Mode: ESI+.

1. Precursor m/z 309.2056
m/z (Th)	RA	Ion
81.070	3530	C6H9+
109.065	1882	C7H9O+
119.086	1974	C9H11+ (C9H18O4 lost)
161.096	1460	C11H13O+ (C7H16O3 lost)
219.969	2791
233.153	1477	C15H21O2+ (C3H8O2 lost)
245.190	1239	C17H25O+ (CH2O2 + H2O lost)
273.185	10000	C18H25O2+ (2 H2O lost)
291.194	3560
309.205	2128	C18H29O4+ (precursor)
Which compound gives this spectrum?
The ion is C18H29O4+. Retention 7.2 min.

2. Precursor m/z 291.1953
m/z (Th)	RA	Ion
109.065	1464	C7H9O+ (C11H18O2 lost)
119.086	2317	C9H11+ (C9H16O3 lost)
133.101	1142	C10H13+ (C8H14O3 lost)
145.101	1177	C11H13+ (C7H14O3 lost)
161.096	2186	C11H13O+ (C7H14O2 lost)
233.154	2336	C15H21O2+ (C3H6O lost)
245.190	1466	C17H25O+ (CH2O2 lost)
255.174	1199	C18H23O+ (2 H2O lost)
273.185	10000	C18H25O2+ (H2O lost)
291.195	6074	C18H27O3+ (precursor)
What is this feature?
The ion is C18H27O3+. Co-elutes with scan 1, which gives this ion as a fragment: possibly formed in the source. Retention 7.3 min.

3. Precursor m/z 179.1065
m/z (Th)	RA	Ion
93.070	1367	C7H9+ (C4H6O2 lost)
105.070	388	C8H9+ (C3H6O2 lost)
107.086	2786	C8H11+ (C3H4O2 lost)
121.065	1232	C8H9O+ (C3H6O lost)
128.951	1170
133.101	4309	C10H13+ (CH2O2 lost)
146.961	992
161.096	5493	C11H13O+ (H2O lost)
169.977	793
179.107	10000	C11H15O2+ (precursor)
Annotation?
The ion is C11H15O2+. Retention 7.3 min.

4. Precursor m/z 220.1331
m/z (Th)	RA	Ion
93.070	461	C7H9+ (C6H9NO2 lost)
107.086	905	C8H11+ (C5H7NO2 lost)
121.065	448	C8H9O+ (C5H9NO lost)
128.951	347
133.101	1233	C10H13+ (C3H5NO2 lost)
155.933	565
161.096	2209	C11H13O+ (C2H5NO lost)
178.949	276
179.107	10000	C11H15O2+ (C2H3N lost)
220.133	1561	C13H18NO2+ (precursor)
What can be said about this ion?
The ion is C13H18NO2+. Retention 7.3 min.

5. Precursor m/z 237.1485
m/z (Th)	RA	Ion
109.102	1189	C8H13+ (C6H8O3 lost)
149.132	733	C11H17+ (C3H4O3 lost)
172.977	817
173.132	818	C13H17+ (CH2O2 + H2O lost)
177.127	1031	C12H17O+ (C2H4O2 lost)
191.144	534	C13H19O+ (CH2O2 lost)
205.134	956
213.923	1426
219.138	2024	C14H19O2+ (H2O lost)
237.148	10000	C14H21O3+ (precursor)
Identity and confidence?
The ion is C14H21O3+. Retention 7.4 min.

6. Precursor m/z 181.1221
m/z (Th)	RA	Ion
93.070	153	C7H9+ (C4H8O2 lost)
95.086	338	C7H11+ (C4H6O2 lost)
107.086	486	C8H11+ (C3H6O2 lost)
116.972	213
121.101	336	C9H13+ (C2H4O2 lost)
135.117	1213	C10H15+ (CH2O2 lost)
139.075	206	C8H11O2+ (C3H6 lost)
145.101	245	C11H13+ (2 H2O lost)
163.112	1068	C11H15O+ (H2O lost)
181.122	10000	C11H17O2+ (precursor)
Best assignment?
Putatively Dihydroactinidiolide (C11H16O2, [M+H]+): CC1(C)CCCC2(C)OC(=O)C=C12. Compound class: Organoheterocyclic compounds / Benzofurans. Retention 7.5 min.

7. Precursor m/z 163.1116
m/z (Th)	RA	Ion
69.034	591	C4H5O+ (C7H10 lost)
93.070	1620	C7H9+ (C4H6O lost)
105.070	421	C8H9+ (C3H6O lost)
107.086	4587	C8H11+ (C3H4O lost)
119.086	507	C9H11+ (C2H4O lost)
121.065	363	C8H9O+ (C3H6 lost)
121.101	1978	C9H13+ (C2H2O lost)
135.117	6113	C10H15+ (CO lost)
145.101	3127	C11H13+ (H2O lost)
163.112	10000	C11H15O+ (precursor)
Identity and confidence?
The ion is C11H15O+. Retention 7.5 min.

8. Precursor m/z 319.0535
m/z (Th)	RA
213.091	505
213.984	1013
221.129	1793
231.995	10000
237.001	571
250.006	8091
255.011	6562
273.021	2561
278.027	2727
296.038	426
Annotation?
Not annotated. Retention 7.6 min.

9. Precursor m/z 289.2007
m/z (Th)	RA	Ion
85.102	2385	C6H13+
95.086	937	C7H11+ (C8H18O5 lost)
113.096	2103	C7H13O+ (C8H16O4 lost)
129.055	1281	C6H9O3+ (C9H20O2 lost)
135.081	837	C9H11O+ (C6H18O4 lost)
192.147	1667
193.158	2216	C13H21O+ (C2H8O4 lost)
221.153	10000	C14H21O2+ (CH8O3 lost)
239.164	1531	C14H23O3+ (CH6O2 lost)
253.180	2184	C15H25O3+ (2 H2O lost)
Which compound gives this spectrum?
C15H29O5+; most likely C15H28O5 as [M+H]+. No structure assigned. Retention 7.6 min.

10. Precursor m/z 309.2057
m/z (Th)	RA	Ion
81.070	2761	C6H9+
109.065	1761	C7H9O+
119.086	2191	C9H11+ (C9H18O4 lost)
121.101	1584	C9H13+ (C9H16O4 lost)
145.101	2063	C11H13+ (C7H16O4 lost)
147.081	2467	C10H11O+ (C8H18O3 lost)
219.983	4133
273.185	7979	C18H25O2+ (2 H2O lost)
291.195	10000	C18H27O3+ (H2O lost)
309.205	2196	C18H29O4+ (precursor)
What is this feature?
The ion is C18H29O4+. Retention 7.7 min.

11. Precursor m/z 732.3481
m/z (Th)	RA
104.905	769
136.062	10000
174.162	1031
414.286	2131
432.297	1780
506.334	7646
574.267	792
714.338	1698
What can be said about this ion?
Unassigned. Retention 7.7 min.

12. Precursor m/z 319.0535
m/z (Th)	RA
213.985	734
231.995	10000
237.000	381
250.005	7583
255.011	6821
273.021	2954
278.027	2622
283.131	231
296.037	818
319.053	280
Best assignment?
No confident match or formula. Retention 7.8 min.

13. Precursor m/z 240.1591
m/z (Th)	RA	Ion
75.882	204
95.086	226
180.138	10000	C11H18NO+ (C2H4O2 lost)
194.154	1378	C12H20NO+ (CH2O2 lost)
208.133	636	C12H18NO2+ (CH4O lost)
220.920	718
220.939	449
220.951	576
220.962	465
240.159	3918	C13H22NO3+ (precursor)
Best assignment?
The ion is C13H22NO3+. Retention 7.8 min.

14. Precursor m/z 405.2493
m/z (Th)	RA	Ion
51.914	464
68.048	482
85.102	648	C6H13+
112.093	500
113.096	1232	C7H13O+
137.046	10000	C5H5N4O+
162.969	507
229.867	498
387.238	2488
405.250	4922	C21H33N4O4+ (precursor)
What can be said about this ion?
C21H33N4O4+; most likely C21H32N4O4 as [M+H]+. No structure assigned. Class: Imidazopyrimidines. Retention 7.8 min.

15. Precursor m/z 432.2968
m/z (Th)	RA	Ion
135.117	182
136.062	10000	C5H6N5+
136.112	399
164.143	492	C11H18N+
195.080	172
414.286	315
432.297	7671	C23H38N5O3+ (precursor)
Annotation?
C23H38N5O3+; most likely C23H37N5O3 as [M+H]+. No structure assigned. Class: Imidazopyrimidines. Retention 7.9 min.
Possible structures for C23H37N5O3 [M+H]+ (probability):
14% O=C(O)CCCCCCCCCCCCCCCCC(=O)Nc1ncnc2nc[nH]c12 (in silico)
4% 9-(6-aminopurin-9-yl)-8-oxooctadecanoic acid, CCCCCCCCCC(C(=O)CCCCCCC(=O)O)n1cnc2c(N)ncnc21
3% 10-(6-aminopurin-9-yl)-8-oxooctadecanoic acid, CCCCCCCCC(CC(=O)CCCCCCC(=O)O)n1cnc2c(N)ncnc21
79% something else

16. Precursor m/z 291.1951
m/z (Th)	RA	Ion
107.086	1000	C8H11+ (C10H16O3 lost)
119.086	1659	C9H11+ (C9H16O3 lost)
133.101	1720	C10H13+ (C8H14O3 lost)
137.096	1194	C9H13O+ (C9H14O2 lost)
145.101	1125	C11H13+ (C7H14O3 lost)
161.096	1209	C11H13O+ (C7H14O2 lost)
215.104	1154
245.190	2472	C17H25O+ (CH2O2 lost)
273.185	10000	C18H25O2+ (H2O lost)
291.195	3582	C18H27O3+ (precursor)
Annotation?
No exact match. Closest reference: FA 18:2;O3 ([M+H-2H2O]+ 293.2111), shifted by -2.0157 (-H2). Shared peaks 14, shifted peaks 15. That gives C18H27O3+. Treat the relationship as a lead only. Retention 7.9 min.

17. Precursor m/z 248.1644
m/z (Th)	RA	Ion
121.101	297	C9H13+ (C6H9NO2 lost)
175.075	251	C11H11O2+ (C4H11N lost)
207.138	243	C13H19O2+ (C2H3N lost)
216.004	2121
216.017	1163
220.169	380	C14H22NO+ (CO lost)
230.117	244
230.154	369	C15H20NO+ (H2O lost)
231.138	3537	C15H19O2+ (NH3 lost)
248.164	10000	C15H22NO2+ (precursor)
Which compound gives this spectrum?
The ion is C15H22NO2+. Retention 8.0 min.

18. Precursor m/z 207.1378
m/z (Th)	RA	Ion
107.086	1604	C8H11+ (C5H8O2 lost)
115.964	2072
119.086	1555	C9H11+ (C4H8O2 lost)
147.117	3276	C11H15+ (C2H4O2 lost)
149.096	2048	C10H13O+ (C3H6O lost)
151.075	3118	C9H11O2+ (C4H8 lost)
165.127	1403	C11H17O+ (C2H2O lost)
171.117	1871	C13H15+ (2 H2O lost)
189.127	2338	C13H17O+ (H2O lost)
207.138	10000	C13H19O2+ (precursor)
Identity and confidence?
The ion is C13H19O2+. Retention 8.0 min.

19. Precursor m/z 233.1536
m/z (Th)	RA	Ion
95.086	2025	C7H11+ (C8H10O2 lost)
105.070	1898	C8H9+ (C7H12O2 lost)
119.086	1453	C9H11+ (C6H10O2 lost)
151.032	1350
173.133	3892	C13H17+ (C2H4O2 lost)
175.111	1860	C12H15O+ (C3H6O lost)
197.133	1843	C15H17+ (2 H2O lost)
215.143	2289	C15H19O+ (H2O lost)
220.014	3794
233.153	10000	C15H21O2+ (precursor)
Annotation?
The ion is C15H21O2+. Class: Prenol lipids. Retention 8.1 min.
Possible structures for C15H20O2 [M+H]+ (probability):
40% C=C1C(=O)OC2CC3(C)CCCC(=C)C3CC12
60% something else

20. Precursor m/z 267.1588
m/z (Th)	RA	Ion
95.050	725	C6H7O+ (C9H16O3 lost)
103.039	3347	C4H7O3+ (C11H16O lost)
147.117	464	C11H15+ (C4H8O4 lost)
165.127	10000	C11H17O+ (C4H6O3 lost)
193.086	1987	C11H13O3+ (C4H10O lost)
216.815	527
216.828	545
226.200	571
249.148	5044	C15H21O3+ (H2O lost)
267.159	9946	C15H23O4+ (precursor)
What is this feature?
The ion is C15H23O4+. Retention 8.2 min.

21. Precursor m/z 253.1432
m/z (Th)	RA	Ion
107.086	1049	C8H11+ (C6H10O4 lost)
123.044	7417	C7H7O2+ (C7H14O2 lost)
161.132	2456	C12H17+ (C2H4O4 lost)
171.117	1181	C13H15+ (CH6O4 lost)
189.127	2642	C13H17O+ (CH2O2 + H2O lost)
207.138	1281	C13H19O2+ (CH2O2 lost)
220.922	992
220.953	997
235.133	3113	C14H19O3+ (H2O lost)
253.144	10000	C14H21O4+ (precursor)
What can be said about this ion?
C14H21O4+; most likely C14H20O4 as [M+H]+. No structure assigned. Retention 8.2 min.

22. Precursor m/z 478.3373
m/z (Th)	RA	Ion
60.045	2837	C2H6NO+
266.284	994	C18H36N+
284.295	5229	C18H38NO+ (C6H10O7 lost)
302.305	3931	C18H40NO2+ (C6H8O6 lost)
326.305	1362	C20H40NO2+ (C4H8O6 lost)
344.316	917	C20H42NO3+ (C4H6O5 lost)
367.307	1406
442.316	784	C24H44NO6+ (2 H2O lost)
460.327	1687	C24H46NO7+ (H2O lost)
478.337	10000	C24H48NO8+ (precursor)
Best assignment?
C24H48NO8+; most likely C24H47NO8 as [M+H]+. No structure assigned. Retention 8.3 min.

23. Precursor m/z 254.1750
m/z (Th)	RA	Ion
154.123	147
166.159	619	C11H20N+ (C3H4O3 lost)
194.154	10000	C12H20NO+ (C2H4O2 lost)
198.081	2517
208.170	479	C13H22NO+ (CH2O2 lost)
222.148	480
254.175	2866	C14H24NO3+ (precursor)
Which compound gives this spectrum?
The ion is C14H24NO3+. Retention 8.3 min.

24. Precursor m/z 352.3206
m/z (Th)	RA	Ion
72.081	902	C4H10N+
74.061	688	C3H8NO+
84.081	1769	C5H10N+
139.112	3042	C9H15O+
156.138	1094	C9H18NO+ (C13H24O lost)
220.932	945
220.961	963
250.253	1642	C17H32N+ (C5H10O2 lost)
334.310	7583	C22H40NO+ (H2O lost)
352.321	10000	C22H42NO2+ (precursor)
Identity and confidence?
The ion is C22H42NO2+. Retention 8.3 min.

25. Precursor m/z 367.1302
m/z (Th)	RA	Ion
59.050	1926	C3H7O+
95.050	208
117.091	108
153.070	198
219.886	141
219.896	699
233.036	149
251.047	10000	C12H12O4P+ (C6H12O2 lost)
291.078	146
292.072	197
Annotation?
C18H24O6P+; most likely C18H23O6P as [M+H]+. No structure assigned. Class: Organic phosphoric acids and derivatives. Retention 8.4 min.

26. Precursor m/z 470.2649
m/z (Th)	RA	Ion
220.850	3584
257.128	3677	C15H17N2O2+
285.122	2430
317.149	5723	C17H21N2O4+ (C9H15NO lost)
393.217	739	C24H29N2O3+ (C2H7NO2 lost)
408.216	4468
421.213	740	C25H29N2O4+ (CH7NO lost)
425.243	1527	C25H33N2O4+ (CH3NO lost)
453.239	1971	C26H33N2O5+ (NH3 lost)
470.265	10000	C26H36N3O5+ (precursor)
Annotation?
The ion is C26H36N3O5+. Retention 8.5 min.

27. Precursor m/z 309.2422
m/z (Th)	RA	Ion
81.070	5171	C6H9+
93.070	4150	C7H9+
95.086	3521	C7H11+
99.081	3530	C6H11O+
107.086	3943	C8H11+
109.102	3679	C8H13+
121.101	3140	C9H13+ (C10H20O3 lost)
151.112	3203	C10H15O+ (C9H18O2 lost)
277.216	10000	C18H29O2+ (CH4O lost)
309.241	5396	C19H33O3+ (precursor)
Annotation?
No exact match. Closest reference: FA 18:3;O ([M+H]+ 295.2268), shifted by +14.0157 (+CH2). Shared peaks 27, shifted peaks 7. Ion C19H33O3+, neutral C19H32O3. Probably one more CH2 (methylated form or homolog); the site is not known. Treat the relationship as a lead only. Retention 8.5 min.

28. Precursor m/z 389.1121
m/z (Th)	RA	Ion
67.891	116
78.109	109
109.101	135
133.101	144
160.066	126
273.028	3984	C12H11NaO4P+ (C6H12O2 lost)
314.056	381
350.235	125
368.446	132
389.112	10000	C18H23NaO6P+ (precursor)
What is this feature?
C18H23NaO6P+; most likely C18H23O6P as [M+Na]+. No structure assigned. Class: Organic phosphoric acids and derivatives. This ion alone may not settle the call. Retention 8.5 min.

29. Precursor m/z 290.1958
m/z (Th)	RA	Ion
109.102	581	C8H13+ (C6H15NO5 lost)
111.044	1324	C6H7O2+ (C8H21NO3 lost)
153.127	1040	C10H17O+ (C4H11NO4 lost)
163.112	1641	C11H15O+ (C3H13NO4 lost)
181.122	3015	C11H17O2+ (C3H11NO3 lost)
191.107	4541	C12H15O2+ (C2H13NO3 lost)
209.117	1992	C12H17O3+ (C2H11NO2 lost)
227.127	10000	C12H19O4+ (C2H9NO lost)
241.143	7246	C13H21O4+ (CH7NO lost)
272.237	840
Which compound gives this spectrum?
The ion is C14H28NO5+. Retention 8.6 min.

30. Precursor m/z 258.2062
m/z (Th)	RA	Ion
81.070	794	C6H9+ (C8H19NO3 lost)
95.086	834	C7H11+ (C7H17NO3 lost)
163.148	1486	C12H19+ (C2H9NO3 lost)
173.133	770	C13H17+ (CH11NO3 lost)
180.175	1113	C12H22N+ (C2H6O3 lost)
213.091	836
220.935	753
220.954	709
220.967	953
226.180	10000	C13H24NO2+ (CH4O lost)
Annotation?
C14H28NO3+; most likely C14H27NO3 as [M+H]+. No structure assigned. Class: Fatty Acyls. Retention 8.6 min.
Possible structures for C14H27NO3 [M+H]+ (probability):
9% COC(=O)CCCCCCCCCCCC(N)=O (in silico)
3% 14-amino-14-oxotetradecanoic acid, NC(=O)CCCCCCCCCCCCC(=O)O (in silico)
88% something else

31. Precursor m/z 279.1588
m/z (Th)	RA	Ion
95.086	778	C7H11+ (C9H12O4 lost)
149.060	983	C9H9O2+ (C7H14O2 lost)
159.117	1257	C12H15+ (C4H8O4 lost)
177.127	1050	C12H17O+ (C4H6O3 lost)
219.138	10000	C14H19O2+ (C2H4O2 lost)
220.934	815
220.966	1055
247.133	7417	C15H19O3+ (CH4O lost)
251.164	1428	C15H23O3+ (CO lost)
279.158	9648	C16H23O4+ (precursor)
What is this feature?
The ion is C16H23O4+. Retention 8.6 min.

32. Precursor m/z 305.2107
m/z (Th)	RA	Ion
119.086	2034	C9H11+ (C10H18O3 lost)
133.101	837	C10H13+ (C9H16O3 lost)
161.096	1821	C11H13O+ (C8H16O2 lost)
220.948	823
220.965	1040
220.977	1155
245.190	1541	C17H25O+ (C2H4O2 lost)
273.185	10000	C18H25O2+ (CH4O lost)
287.163	1185
305.209	1921	C19H29O3+ (precursor)
Annotation?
The ion is C19H29O3+. Retention 8.6 min.
Possible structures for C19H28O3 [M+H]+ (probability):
15% CCC=CC=C1C(=O)C=CC1CCCCCCCC(=O)OC
3% CCC1C=CC(=O)C1=CC=CCCCCCCCC(=O)OC
82% something else

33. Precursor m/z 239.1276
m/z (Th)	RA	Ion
107.049	2261	C7H7O+ (C6H12O3 lost)
109.029	5342	C6H5O2+ (C7H14O2 lost)
111.081	1451	C7H11O+ (C6H8O3 lost)
133.101	2383	C10H13+ (C3H6O4 lost)
161.096	4639	C11H13O+ (C2H6O3 lost)
171.080	2161	C12H11O+ (CH8O3 lost)
189.091	6455	C12H13O2+ (CH6O2 lost)
207.102	2098	C12H15O3+ (CH4O lost)
225.112	10000	C12H17O4+ (CH2 lost)
239.126	2136	C13H19O4+ (precursor)
Best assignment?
C13H19O4+; most likely C13H18O4 as [M+H]+. No structure assigned. Retention 8.7 min.

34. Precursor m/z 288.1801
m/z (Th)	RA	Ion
107.049	657	C7H7O+ (C7H19NO4 lost)
109.029	986	C6H5O2+ (C8H21NO3 lost)
111.081	404	C7H11O+ (C7H15NO4 lost)
161.096	1246	C11H13O+ (C3H13NO4 lost)
171.080	638	C12H11O+ (C2H15NO4 lost)
189.091	1958	C12H13O2+ (C2H13NO3 lost)
207.102	1082	C12H15O3+ (C2H11NO2 lost)
219.093	2427
225.112	10000	C12H17O4+ (C2H9NO lost)
239.127	2827	C13H19O4+ (CH7NO lost)
Best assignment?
C14H26NO5+; most likely C14H22O5 as [M+NH4]+. No structure assigned. Retention 8.7 min.

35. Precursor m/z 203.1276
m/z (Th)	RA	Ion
55.055	830	C4H7+ (C6H12O4 lost)
67.055	500	C5H7+ (C5H12O4 lost)
83.086	1558	C6H11+ (C4H8O4 lost)
97.102	6460	C7H13+ (C3H6O4 lost)
107.086	2163	C8H11+ (C2H8O4 lost)
125.096	10000	C8H13O+ (C2H6O3 lost)
135.080	2023	C9H11O+ (CH8O3 lost)
153.091	1678	C9H13O2+ (CH6O2 lost)
157.122	918	C9H17O2+ (CH2O2 lost)
203.128	5396	C10H19O4+ (precursor)
Best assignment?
The ion is C10H19O4+. Possibly formed in the source. Retention 8.7 min.

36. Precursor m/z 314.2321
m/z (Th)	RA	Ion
97.102	1030	C7H13+
125.096	1431	C8H13O+ (C9H19NO3 lost)
130.123	9893	C7H16NO+ (C10H16O3 lost)
166.123	985	C10H16NO+ (C7H16O3 lost)
184.133	978	C10H18NO2+ (C7H14O2 lost)
216.071	1166
216.084	5605
264.196	5645	C16H26NO2+ (CH6O2 lost)
282.206	10000	C16H28NO3+ (CH4O lost)
314.232	1345	C17H32NO4+ (precursor)
Which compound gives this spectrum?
The ion is C17H32NO4+. Retention 8.8 min.

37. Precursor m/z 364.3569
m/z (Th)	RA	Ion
67.055	154
69.071	132
81.070	186
83.086	275	C6H11+
86.097	2231	C5H12N+
95.086	228	C7H11+
142.159	126
196.206	5127	C13H26N+ (C11H20O lost)
210.222	1986	C14H28N+ (C10H18O lost)
364.357	10000	C24H46NO+ (precursor)
Best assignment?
Ion formula probably C24H46NO+. Retention 8.8 min.

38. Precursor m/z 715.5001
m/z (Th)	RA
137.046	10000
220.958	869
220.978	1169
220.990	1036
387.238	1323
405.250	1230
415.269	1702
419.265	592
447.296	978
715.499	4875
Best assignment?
Unassigned. Retention 8.9 min.

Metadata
Species named by the depositors: Synechococcus and Environmental
Instrument: Q-Exactive HF
Preparation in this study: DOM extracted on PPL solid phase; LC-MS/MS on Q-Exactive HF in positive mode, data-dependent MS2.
This injection: method: Q-Exactive HF, positive mode, MS2
Study: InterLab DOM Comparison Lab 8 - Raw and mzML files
